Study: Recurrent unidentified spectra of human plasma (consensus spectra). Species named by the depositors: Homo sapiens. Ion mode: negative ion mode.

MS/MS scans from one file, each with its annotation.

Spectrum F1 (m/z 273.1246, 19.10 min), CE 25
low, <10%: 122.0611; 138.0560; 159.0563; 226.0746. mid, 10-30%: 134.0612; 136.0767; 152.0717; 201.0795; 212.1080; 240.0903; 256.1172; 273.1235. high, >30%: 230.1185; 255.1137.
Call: The ion is C15H17N2O3-. (p = 0.99).
Peak assignments: 122.0611 = C7H8NO-; 134.0612 = C8H8NO-; 136.0767 = C8H10NO-; 138.0560 = C7H8NO2-; 152.0717 = C8H10NO2-; 159.0563 = C9H7N2O-; 201.0795 = C12H11NO2-•; 212.1080 = C14H14NO- (CH3NO2 lost); 230.1185 = C14H16NO2- (HNCO lost); 240.0903 = C14H12N2O2-•; 255.1137 = C15H15N2O2- (H2O lost); 273.1235 = C15H17N2O3- precursor

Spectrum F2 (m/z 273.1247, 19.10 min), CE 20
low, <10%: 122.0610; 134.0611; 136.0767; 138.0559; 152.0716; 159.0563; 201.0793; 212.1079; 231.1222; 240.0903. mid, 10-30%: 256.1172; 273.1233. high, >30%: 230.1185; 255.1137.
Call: The ion is C15H17N2O3-. (p = 0.99).
Peak assignments: 122.0610 = C7H8NO-; 134.0611 = C8H8NO-; 136.0767 = C8H10NO-; 138.0559 = C7H8NO2-; 152.0716 = C8H10NO2-; 159.0563 = C9H7N2O-; 212.1079 = C14H14NO- (CH3NO2 lost); 230.1185 = C14H16NO2- (HNCO lost); 255.1137 = C15H15N2O2- (H2O lost); 273.1233 = C15H17N2O3- precursor

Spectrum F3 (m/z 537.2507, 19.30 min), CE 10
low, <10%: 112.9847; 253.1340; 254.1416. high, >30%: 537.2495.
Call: The ion is C32H33N4O4-. Likely class: Tetrapyrroles and derivatives. (p = 0.93).
Chance of each structure for C32H34N4O4 [M-H]-: C=Cc1c(C)c2n(c1C=C1NC(=O)C(CC)=C1C)CCC1=C(C)C(C=C3NC(=O)C(CCC(=O)O)=C3C)=NC1=C2 (in silico) (0.05); C=CC1=C(C)C(=Cc2[nH]c(C=C3NC(=O)C(CC)=C3C)c(C)c2C=C)N=C1C=C1NC(=O)C(CCC(=O)O)=C1C (in silico) (0.04); C=CC1=C(C)C(=CC2=C(C=C)C(C)C(=O)N2)N=C1C=c1[nH]c(=CC2=NC(=O)C(C)=C2CCC(=O)O)c(CC)c1C (in silico) (0.03); not listed (0.88)
Peak assignments: 253.1340 = C16H17N2O-; 254.1416 = C16H18N2O-•; 537.2495 = C32H33N4O4- precursor

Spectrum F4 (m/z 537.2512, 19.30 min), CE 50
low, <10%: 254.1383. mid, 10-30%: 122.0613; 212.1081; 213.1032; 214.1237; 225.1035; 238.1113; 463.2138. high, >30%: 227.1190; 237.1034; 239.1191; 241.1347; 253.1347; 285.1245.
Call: The ion is C32H33N4O4-. Likely class: Tetrapyrroles and derivatives. (p = 1.00).
Peak assignments: 122.0613 = C7H8NO-; 212.1081 = C14H14NO-; 213.1032 = C13H13N2O-; 214.1237 = C14H16NO-; 225.1035 = C14H13N2O-; 227.1190 = C14H15N2O-; 237.1034 = C15H13N2O-; 238.1113 = C15H14N2O-•; 239.1191 = C15H15N2O-; 241.1347 = C15H17N2O-; 253.1347 = C16H17N2O-; 285.1245 = C16H17N2O3-; 463.2138 = C29H27N4O2- (C3H6O2 lost)

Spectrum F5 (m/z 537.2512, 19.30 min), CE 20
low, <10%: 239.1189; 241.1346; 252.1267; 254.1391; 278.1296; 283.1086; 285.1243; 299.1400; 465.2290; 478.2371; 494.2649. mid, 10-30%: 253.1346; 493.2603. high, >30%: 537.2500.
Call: C32H33N4O4-; most likely C32H34N4O4 as [M-H]-. No structure assigned. Likely class: Tetrapyrroles and derivatives. (p = 0.99).
Peak assignments: 239.1189 = C15H15N2O-; 241.1346 = C15H17N2O-; 252.1267 = C16H16N2O-•; 253.1346 = C16H17N2O-; 278.1296 = C17H16N3O-; 283.1086 = C16H15N2O3-; 285.1243 = C16H17N2O3-; 299.1400 = C17H19N2O3-; 465.2290 = C29H29N4O2- (C3H4O2 lost); 493.2603 = C31H33N4O2- (CO2 lost); 537.2500 = C32H33N4O4- precursor
